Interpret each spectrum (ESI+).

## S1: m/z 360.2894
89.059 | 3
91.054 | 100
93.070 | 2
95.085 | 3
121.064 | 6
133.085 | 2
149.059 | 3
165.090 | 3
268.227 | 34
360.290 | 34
Ion formula C23H38NO2+; adduct and structure open. Likely class: Benzene and substituted derivatives. Elutes at 6.2 min.
Fragment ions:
- 91.054 C7H7+
- 121.064 C8H9O+
- 268.227 C16H30NO2+ (loss of C7H8)
- 360.290 C23H38NO2+ precursor

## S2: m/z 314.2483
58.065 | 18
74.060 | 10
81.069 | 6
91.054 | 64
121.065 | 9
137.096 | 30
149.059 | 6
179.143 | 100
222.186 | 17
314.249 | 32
Ion formula C21H32NO+; adduct and structure open. Elutes at 6.3 min.
Structure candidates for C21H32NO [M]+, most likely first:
- CC12CCC(C(CC[N+](C)(C)Cc3ccccc3)C1=O)C2(C)C 0.13
- other 0.87
Fragment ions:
- 58.065 C3H8N+
- 74.060 C3H8NO+
- 81.069 C6H9+
- 91.054 C7H7+
- 121.065 C8H9O+
- 137.096 C9H13O+
- 179.143 C12H19O+
- 222.186 C14H24NO+ (loss of C7H8)
- 314.249 C21H32NO+ precursor

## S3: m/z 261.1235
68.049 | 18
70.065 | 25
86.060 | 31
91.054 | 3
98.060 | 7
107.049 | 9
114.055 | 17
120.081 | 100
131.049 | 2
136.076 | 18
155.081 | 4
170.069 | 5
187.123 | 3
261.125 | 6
C14H17N2O3+; most likely C14H16N2O3 as [M+H]+. No structure assigned. Likely class: Carboxylic acids and derivatives. Elutes at 6.3 min.
Structure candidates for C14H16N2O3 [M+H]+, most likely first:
- cyclo(Phe-4-Hyp), O=C1C(Cc2ccccc2)N=C(O)C2CC(O)CN12 0.30
- cyclo(tyrosyl-prolyl), O=C1NC(Cc2ccc(O)cc2)C(=O)N2CCCC12 0.27
- cyclo(-L-Phe-D-6-Hyp), O=C1C(Cc2ccccc2)N=C(O)C2(O)CCCN12 0.09
- O=C1NC(Cc2ccccc2)C(=O)N2CCC(O)C12 0.03
- other 0.31
Fragment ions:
- 68.049 C4H6N+
- 70.065 C4H8N+
- 86.060 C4H8NO+
- 98.060 C5H8NO+
- 107.049 C7H7O+
- 114.055 C5H8NO2+
- 120.081 C8H10N+
- 136.076 C8H10NO+
- 261.125 C14H17N2O3+ precursor

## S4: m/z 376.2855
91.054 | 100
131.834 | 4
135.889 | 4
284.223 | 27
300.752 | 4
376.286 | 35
Ion formula C23H38NO3+; adduct and structure open. Elutes at 6.3 min.
Fragment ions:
- 91.054 C7H7+
- 376.286 C23H38NO3+ precursor

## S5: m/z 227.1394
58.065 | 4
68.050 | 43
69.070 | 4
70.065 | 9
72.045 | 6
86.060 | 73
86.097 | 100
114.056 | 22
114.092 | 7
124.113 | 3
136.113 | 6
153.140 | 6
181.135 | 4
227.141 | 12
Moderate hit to cyclo(L-Leu-L-4-Hyp), CC(C)CC1NC(=O)C2CC(O)CN2C1=O; C11H18N2O3 as [M+H]+. The formula is firmer than the structure. Belongs to Organic acids and derivatives > Carboxylic acids and derivatives. Elutes at 6.3 min.
Fragment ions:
- 58.065 C3H8N+
- 68.050 C4H6N+
- 69.070 C5H9+
- 70.065 C4H8N+
- 72.045 C3H6NO+
- 86.060 C4H8NO+
- 86.097 C5H12N+
- 114.056 C5H8NO2+
- 114.092 C6H12NO+
- 124.113 C8H14N+
- 227.141 C11H19N2O3+ precursor

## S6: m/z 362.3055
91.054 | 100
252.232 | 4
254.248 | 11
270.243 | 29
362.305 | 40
Ion formula C23H40NO2+; adduct and structure open. Elutes at 6.3 min.
Fragment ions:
- 91.054 C7H7+
- 254.248 C16H32NO+
- 270.243 C16H32NO2+ (loss of C7H8)
- 362.305 C23H40NO2+ precursor

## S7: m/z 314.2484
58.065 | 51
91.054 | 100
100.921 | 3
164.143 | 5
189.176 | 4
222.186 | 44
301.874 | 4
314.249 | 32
Ion formula C21H32NO+; adduct and structure open. Elutes at 6.3 min.
Fragment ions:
- 58.065 C3H8N+
- 91.054 C7H7+
- 164.143 C11H18N+
- 314.249 C21H32NO+ precursor

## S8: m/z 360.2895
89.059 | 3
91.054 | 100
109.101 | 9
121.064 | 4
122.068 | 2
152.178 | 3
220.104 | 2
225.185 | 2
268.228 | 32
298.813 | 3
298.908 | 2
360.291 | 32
Ion formula C23H38NO2+; adduct and structure open. Likely class: Benzene and substituted derivatives. Elutes at 6.4 min.
Fragment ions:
- 91.054 C7H7+
- 109.101 C8H13+
- 121.064 C8H9O+
- 360.291 C23H38NO2+ precursor

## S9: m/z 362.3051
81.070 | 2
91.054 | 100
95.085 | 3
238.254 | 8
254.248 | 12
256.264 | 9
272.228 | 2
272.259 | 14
Ion formula C23H40NO2+; adduct and structure open. Elutes at 6.4 min.
Structure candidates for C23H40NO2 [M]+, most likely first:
- C[N+](C)(CCCCCCCCCCCCCC(=O)O)Cc1ccccc1 0.26
- other 0.74
Fragment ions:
- 91.054 C7H7+
- 254.248 C16H32NO+
- 256.264 C16H34NO+

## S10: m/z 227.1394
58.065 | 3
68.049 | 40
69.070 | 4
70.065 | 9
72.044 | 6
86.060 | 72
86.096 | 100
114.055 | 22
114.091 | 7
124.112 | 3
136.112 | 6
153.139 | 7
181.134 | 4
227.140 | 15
Formula C11H18N2O3, ion [M+H]+. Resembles cyclo(L-Leu-L-4-Hyp) (CC(C)CC1NC(=O)C2CC(O)CN2C1=O) but not peak for peak; possibly an isomer. Compound class: Carboxylic acids and derivatives. Elutes at 6.4 min.
Fragment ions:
- 58.065 C3H8N+
- 68.049 C4H6N+
- 69.070 C5H9+
- 70.065 C4H8N+
- 72.044 C3H6NO+
- 86.060 C4H8NO+
- 86.096 C5H12N+
- 114.055 C5H8NO2+
- 114.091 C6H12NO+
- 124.112 C8H14N+
- 136.112 C9H14N+ (loss of C2H5NO3)
- 153.139 C9H17N2+ (loss of C2H2O3)
- 181.134 C10H17N2O+ (loss of CH2O2)
- 227.140 C11H19N2O3+ precursor

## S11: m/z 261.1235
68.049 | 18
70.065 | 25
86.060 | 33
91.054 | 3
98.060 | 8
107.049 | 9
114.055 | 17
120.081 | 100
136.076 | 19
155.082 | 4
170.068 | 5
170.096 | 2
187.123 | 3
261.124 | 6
C14H17N2O3+; most likely C14H16N2O3 as [M+H]+. No structure assigned. Likely class: Carboxylic acids and derivatives. Elutes at 6.4 min.
Structure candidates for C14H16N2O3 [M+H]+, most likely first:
- cyclo(Phe-4-Hyp), O=C1C(Cc2ccccc2)N=C(O)C2CC(O)CN12 0.30
- cyclo(tyrosyl-prolyl), O=C1NC(Cc2ccc(O)cc2)C(=O)N2CCCC12 0.27
- cyclo(-L-Phe-D-6-Hyp), O=C1C(Cc2ccccc2)N=C(O)C2(O)CCCN12 0.09
- O=C1NC(Cc2ccccc2)C(=O)N2CCC(O)C12 0.03
- other 0.31
Fragment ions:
- 68.049 C4H6N+
- 70.065 C4H8N+
- 86.060 C4H8NO+
- 98.060 C5H8NO+
- 107.049 C7H7O+
- 114.055 C5H8NO2+
- 120.081 C8H10N+
- 136.076 C8H10NO+
- 261.124 C14H17N2O3+ precursor

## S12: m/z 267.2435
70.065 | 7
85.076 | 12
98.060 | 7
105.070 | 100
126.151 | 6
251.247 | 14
The ion is best explained as C16H31N2O+. Elutes at 6.4 min.
Fragment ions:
- 70.065 C4H8N+
- 85.076 C4H9N2+
- 98.060 C5H8NO+
- 105.070 C8H9+

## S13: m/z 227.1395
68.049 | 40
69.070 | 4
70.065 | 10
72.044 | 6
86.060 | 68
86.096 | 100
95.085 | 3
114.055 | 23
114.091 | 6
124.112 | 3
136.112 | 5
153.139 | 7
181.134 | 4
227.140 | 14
Level 3: C11H18N2O3 | [M+H]+ | cyclo(L-Leu-L-4-Hyp) or isomer | CC(C)CC1NC(=O)C2CC(O)CN2C1=O. Compound class: Organic acids and derivatives / Carboxylic acids and derivatives. Elutes at 6.5 min.
Fragment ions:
- 68.049 C4H6N+
- 69.070 C5H9+
- 70.065 C4H8N+
- 72.044 C3H6NO+
- 86.060 C4H8NO+
- 86.096 C5H12N+
- 114.055 C5H8NO2+
- 114.091 C6H12NO+
- 124.112 C8H14N+
- 136.112 C9H14N+ (loss of C2H5NO3)
- 153.139 C9H17N2+ (loss of C2H2O3)
- 181.134 C10H17N2O+ (loss of CH2O2)
- 227.140 C11H19N2O3+ precursor

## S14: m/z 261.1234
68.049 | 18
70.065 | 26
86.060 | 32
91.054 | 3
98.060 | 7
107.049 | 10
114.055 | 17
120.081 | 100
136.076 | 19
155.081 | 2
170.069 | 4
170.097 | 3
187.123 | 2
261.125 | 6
C14H17N2O3+; most likely C14H16N2O3 as [M+H]+. No structure assigned. Likely class: Carboxylic acids and derivatives. Elutes at 6.5 min.
Structure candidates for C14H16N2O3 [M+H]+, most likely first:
- cyclo(Phe-4-Hyp), O=C1C(Cc2ccccc2)N=C(O)C2CC(O)CN12 0.30
- cyclo(tyrosyl-prolyl), O=C1NC(Cc2ccc(O)cc2)C(=O)N2CCCC12 0.27
- cyclo(-L-Phe-D-6-Hyp), O=C1C(Cc2ccccc2)N=C(O)C2(O)CCCN12 0.09
- O=C1NC(Cc2ccccc2)C(=O)N2CCC(O)C12 0.03
- other 0.31
Fragment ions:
- 68.049 C4H6N+
- 70.065 C4H8N+
- 86.060 C4H8NO+
- 98.060 C5H8NO+
- 107.049 C7H7O+
- 114.055 C5H8NO2+
- 120.081 C8H10N+
- 136.076 C8H10NO+
- 261.125 C14H17N2O3+ precursor

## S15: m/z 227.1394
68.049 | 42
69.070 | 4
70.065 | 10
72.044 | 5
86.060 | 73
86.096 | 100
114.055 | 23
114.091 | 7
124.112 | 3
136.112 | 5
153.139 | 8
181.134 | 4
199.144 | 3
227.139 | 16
Level 3: C11H18N2O3 | [M+H]+ | cyclo(L-Leu-L-4-Hyp) or isomer | CC(C)CC1NC(=O)C2CC(O)CN2C1=O. Class: Carboxylic acids and derivatives. Elutes at 6.5 min.
Fragment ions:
- 68.049 C4H6N+
- 69.070 C5H9+
- 70.065 C4H8N+
- 72.044 C3H6NO+
- 86.060 C4H8NO+
- 86.096 C5H12N+
- 114.055 C5H8NO2+
- 114.091 C6H12NO+
- 124.112 C8H14N+
- 136.112 C9H14N+ (loss of C2H5NO3)
- 153.139 C9H17N2+ (loss of C2H2O3)
- 181.134 C10H17N2O+ (loss of CH2O2)
- 199.144 C10H19N2O2+ (loss of CO)
- 227.139 C11H19N2O3+ precursor

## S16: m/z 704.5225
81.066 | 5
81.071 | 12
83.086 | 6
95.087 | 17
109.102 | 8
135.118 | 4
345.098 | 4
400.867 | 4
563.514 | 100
Ion formula C38H75NO8P+; adduct and structure open. Likely class: Glycerophospholipids. Elutes at 6.5 min.
Fragment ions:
- 83.086 C6H11+
- 563.514 C33H72O4P+

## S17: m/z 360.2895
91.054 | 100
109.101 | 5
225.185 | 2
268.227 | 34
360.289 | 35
Ion formula C23H38NO2+; adduct and structure open. Likely class: Benzene and substituted derivatives. Elutes at 6.5 min.
Fragment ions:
- 91.054 C7H7+
- 109.101 C8H13+
- 268.227 C16H30NO2+ (loss of C7H8)
- 360.289 C23H38NO2+ precursor

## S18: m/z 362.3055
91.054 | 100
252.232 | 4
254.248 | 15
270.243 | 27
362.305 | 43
Ion formula C23H40NO2+; adduct and structure open. Elutes at 6.5 min.
Fragment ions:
- 91.054 C7H7+
- 254.248 C16H32NO+
- 270.243 C16H32NO2+ (loss of C7H8)
- 362.305 C23H40NO2+ precursor

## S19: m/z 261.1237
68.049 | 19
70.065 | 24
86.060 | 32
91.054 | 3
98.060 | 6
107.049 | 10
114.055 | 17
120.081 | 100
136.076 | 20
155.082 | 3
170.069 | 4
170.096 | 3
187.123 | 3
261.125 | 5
C14H17N2O3+; most likely C14H16N2O3 as [M+H]+. No structure assigned. Likely class: Carboxylic acids and derivatives. Elutes at 6.6 min.
Structure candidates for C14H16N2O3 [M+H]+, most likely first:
- cyclo(Phe-4-Hyp), O=C1C(Cc2ccccc2)N=C(O)C2CC(O)CN12 0.30
- cyclo(tyrosyl-prolyl), O=C1NC(Cc2ccc(O)cc2)C(=O)N2CCCC12 0.27
- cyclo(-L-Phe-D-6-Hyp), O=C1C(Cc2ccccc2)N=C(O)C2(O)CCCN12 0.09
- O=C1NC(Cc2ccccc2)C(=O)N2CCC(O)C12 0.03
- other 0.31
Fragment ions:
- 68.049 C4H6N+
- 70.065 C4H8N+
- 86.060 C4H8NO+
- 98.060 C5H8NO+
- 107.049 C7H7O+
- 114.055 C5H8NO2+
- 120.081 C8H10N+
- 136.076 C8H10NO+
- 261.125 C14H17N2O3+ precursor

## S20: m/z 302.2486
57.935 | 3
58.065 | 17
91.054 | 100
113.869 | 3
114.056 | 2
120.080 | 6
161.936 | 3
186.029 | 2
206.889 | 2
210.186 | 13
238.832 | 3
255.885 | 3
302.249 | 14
Ion formula C20H32NO+; adduct and structure open. Elutes at 6.6 min.
Structure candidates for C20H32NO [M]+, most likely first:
- C=CC(=O)CCCCCCCC[N+](C)(C)Cc1ccccc1 (in silico) 0.08
- C=CCCCCCCCC(=O)C[N+](C)(C)Cc1ccccc1 (in silico) 0.05
- other 0.87
Fragment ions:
- 58.065 C3H8N+
- 91.054 C7H7+
- 120.080 C8H10N+
- 210.186 C13H24NO+ (loss of C7H8)
- 302.249 C20H32NO+ precursor

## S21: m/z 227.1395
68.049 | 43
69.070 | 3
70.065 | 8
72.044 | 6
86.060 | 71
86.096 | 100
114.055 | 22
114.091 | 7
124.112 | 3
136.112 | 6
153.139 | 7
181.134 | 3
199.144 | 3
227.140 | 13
Formula C11H18N2O3, ion [M+H]+. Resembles cyclo(L-Leu-L-4-Hyp) (CC(C)CC1NC(=O)C2CC(O)CN2C1=O) but not peak for peak; possibly an isomer. Class: Carboxylic acids and derivatives. Elutes at 6.6 min.
Fragment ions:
- 68.049 C4H6N+
- 69.070 C5H9+
- 70.065 C4H8N+
- 72.044 C3H6NO+
- 86.060 C4H8NO+
- 86.096 C5H12N+
- 114.055 C5H8NO2+
- 114.091 C6H12NO+
- 124.112 C8H14N+
- 136.112 C9H14N+ (loss of C2H5NO3)
- 153.139 C9H17N2+ (loss of C2H2O3)
- 181.134 C10H17N2O+ (loss of CH2O2)
- 199.144 C10H19N2O2+ (loss of CO)
- 227.140 C11H19N2O3+ precursor

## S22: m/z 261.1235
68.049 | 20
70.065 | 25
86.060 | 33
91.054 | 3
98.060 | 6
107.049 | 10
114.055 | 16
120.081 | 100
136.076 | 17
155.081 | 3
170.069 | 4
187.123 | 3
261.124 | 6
C14H17N2O3+; most likely C14H16N2O3 as [M+H]+. No structure assigned. Likely class: Carboxylic acids and derivatives. Elutes at 6.6 min.
Structure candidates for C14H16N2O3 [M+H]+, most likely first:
- cyclo(Phe-4-Hyp), O=C1C(Cc2ccccc2)N=C(O)C2CC(O)CN12 0.30
- cyclo(tyrosyl-prolyl), O=C1NC(Cc2ccc(O)cc2)C(=O)N2CCCC12 0.27
- cyclo(-L-Phe-D-6-Hyp), O=C1C(Cc2ccccc2)N=C(O)C2(O)CCCN12 0.09
- O=C1NC(Cc2ccccc2)C(=O)N2CCC(O)C12 0.03
- other 0.31
Fragment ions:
- 68.049 C4H6N+
- 70.065 C4H8N+
- 86.060 C4H8NO+
- 98.060 C5H8NO+
- 107.049 C7H7O+
- 114.055 C5H8NO2+
- 120.081 C8H10N+
- 136.076 C8H10NO+
- 261.124 C14H17N2O3+ precursor

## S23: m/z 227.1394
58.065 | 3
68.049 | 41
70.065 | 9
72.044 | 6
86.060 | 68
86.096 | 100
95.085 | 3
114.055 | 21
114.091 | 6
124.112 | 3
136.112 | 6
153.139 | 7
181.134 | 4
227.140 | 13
Level 3: C11H18N2O3 | [M+H]+ | cyclo(L-Leu-L-4-Hyp) or isomer | CC(C)CC1NC(=O)C2CC(O)CN2C1=O. (Organic acids and derivatives / Carboxylic acids and derivatives). Elutes at 6.7 min.
Fragment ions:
- 58.065 C3H8N+
- 68.049 C4H6N+
- 70.065 C4H8N+
- 72.044 C3H6NO+
- 86.060 C4H8NO+
- 86.096 C5H12N+
- 114.055 C5H8NO2+
- 114.091 C6H12NO+
- 124.112 C8H14N+
- 136.112 C9H14N+ (loss of C2H5NO3)
- 153.139 C9H17N2+ (loss of C2H2O3)
- 181.134 C10H17N2O+ (loss of CH2O2)
- 227.140 C11H19N2O3+ precursor

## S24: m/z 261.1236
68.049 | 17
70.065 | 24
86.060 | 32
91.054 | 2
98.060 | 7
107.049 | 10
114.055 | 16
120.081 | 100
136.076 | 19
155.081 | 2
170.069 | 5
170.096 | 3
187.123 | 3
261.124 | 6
C14H17N2O3+; most likely C14H16N2O3 as [M+H]+. No structure assigned. Likely class: Carboxylic acids and derivatives. Elutes at 6.7 min.
Structure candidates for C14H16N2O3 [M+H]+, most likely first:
- cyclo(Phe-4-Hyp), O=C1C(Cc2ccccc2)N=C(O)C2CC(O)CN12 0.30
- cyclo(tyrosyl-prolyl), O=C1NC(Cc2ccc(O)cc2)C(=O)N2CCCC12 0.27
- cyclo(-L-Phe-D-6-Hyp), O=C1C(Cc2ccccc2)N=C(O)C2(O)CCCN12 0.09
- O=C1NC(Cc2ccccc2)C(=O)N2CCC(O)C12 0.03
- other 0.31
Fragment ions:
- 68.049 C4H6N+
- 70.065 C4H8N+
- 86.060 C4H8NO+
- 98.060 C5H8NO+
- 107.049 C7H7O+
- 114.055 C5H8NO2+
- 120.081 C8H10N+
- 136.076 C8H10NO+
- 261.124 C14H17N2O3+ precursor

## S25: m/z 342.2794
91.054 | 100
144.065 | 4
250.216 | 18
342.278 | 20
Ion formula C23H36NO+; adduct and structure open. Elutes at 6.7 min.
Structure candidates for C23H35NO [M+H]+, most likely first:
- 1-(8-benzyl-8-azabicyclo[3.2.1]octan-3-yl)nonan-1-one, CCCCCCCCC(=O)C1CC2CCC(C1)N2Cc1ccccc1 0.08
- 1-(9-benzyl-9-azabicyclo[3.3.1]nonan-3-yl)octan-1-one, CCCCCCCC(=O)C1CC2CCCC(C1)N2Cc1ccccc1 0.07
- other 0.85
Fragment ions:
- 91.054 C7H7+
- 250.216 C16H28NO+ (loss of C7H8)
- 342.278 C23H36NO+ precursor

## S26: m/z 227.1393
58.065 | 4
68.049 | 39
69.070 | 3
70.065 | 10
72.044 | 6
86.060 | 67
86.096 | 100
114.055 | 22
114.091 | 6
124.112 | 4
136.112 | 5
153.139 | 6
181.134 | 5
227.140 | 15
Level 3: C11H18N2O3 | [M+H]+ | cyclo(L-Leu-L-4-Hyp) or isomer | C1C(O)CN2C(=O)C(CC(C)C)NC(=O)C12. Belongs to Organic acids and derivatives / Carboxylic acids and derivatives. Elutes at 6.7 min.
Fragment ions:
- 58.065 C3H8N+
- 68.049 C4H6N+
- 69.070 C5H9+
- 70.065 C4H8N+
- 72.044 C3H6NO+
- 86.060 C4H8NO+
- 86.096 C5H12N+
- 114.055 C5H8NO2+
- 114.091 C6H12NO+
- 124.112 C8H14N+
- 136.112 C9H14N+ (loss of C2H5NO3)
- 153.139 C9H17N2+ (loss of C2H2O3)
- 181.134 C10H17N2O+ (loss of CH2O2)
- 227.140 C11H19N2O3+ precursor

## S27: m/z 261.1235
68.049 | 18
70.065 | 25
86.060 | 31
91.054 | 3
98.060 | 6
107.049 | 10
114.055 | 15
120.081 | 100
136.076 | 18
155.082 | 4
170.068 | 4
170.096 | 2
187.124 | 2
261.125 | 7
C14H17N2O3+; most likely C14H16N2O3 as [M+H]+. No structure assigned. Likely class: Carboxylic acids and derivatives. Elutes at 6.7 min.
Structure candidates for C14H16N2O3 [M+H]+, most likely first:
- cyclo(Phe-4-Hyp), O=C1C(Cc2ccccc2)N=C(O)C2CC(O)CN12 0.30
- cyclo(tyrosyl-prolyl), O=C1NC(Cc2ccc(O)cc2)C(=O)N2CCCC12 0.27
- cyclo(-L-Phe-D-6-Hyp), O=C1C(Cc2ccccc2)N=C(O)C2(O)CCCN12 0.09
- O=C1NC(Cc2ccccc2)C(=O)N2CCC(O)C12 0.03
- other 0.31
Fragment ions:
- 68.049 C4H6N+
- 70.065 C4H8N+
- 86.060 C4H8NO+
- 98.060 C5H8NO+
- 107.049 C7H7O+
- 114.055 C5H8NO2+
- 120.081 C8H10N+
- 136.076 C8H10NO+
- 261.125 C14H17N2O3+ precursor

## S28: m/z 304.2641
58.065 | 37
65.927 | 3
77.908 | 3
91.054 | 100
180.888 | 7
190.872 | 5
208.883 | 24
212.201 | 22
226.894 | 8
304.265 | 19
C20H34NO+; most likely C20H34NO as [M]+. No structure assigned. Likely class: Benzene and substituted derivatives. Elutes at 6.8 min.
Structure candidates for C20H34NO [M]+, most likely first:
- CC(=O)CCCCCCCCC[N+](C)(C)Cc1ccccc1 (in silico) 0.22
- other 0.78
Fragment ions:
- 58.065 C3H8N+
- 91.054 C7H7+
- 212.201 C13H26NO+ (loss of C7H8)
- 304.265 C20H34NO+ precursor

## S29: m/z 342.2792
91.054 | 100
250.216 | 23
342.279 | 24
Ion formula C23H36NO+; adduct and structure open. Elutes at 6.8 min.
Fragment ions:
- 91.054 C7H7+
- 250.216 C16H28NO+ (loss of C7H8)
- 342.279 C23H36NO+ precursor

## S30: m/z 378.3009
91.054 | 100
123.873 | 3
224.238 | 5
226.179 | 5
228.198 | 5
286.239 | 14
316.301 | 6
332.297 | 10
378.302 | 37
Ion formula C23H40NO3+; adduct and structure open. Elutes at 6.8 min.
Fragment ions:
- 91.054 C7H7+
- 224.238 C15H30N+
- 226.179 C13H24NO2+
- 378.302 C23H40NO3+ precursor

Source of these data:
Organism: Escherichia coli
Acquired on: Orbitrap ID-X
Method: Orbitrap ID-X LC-MS/MS
Extract: butanol
Dataset: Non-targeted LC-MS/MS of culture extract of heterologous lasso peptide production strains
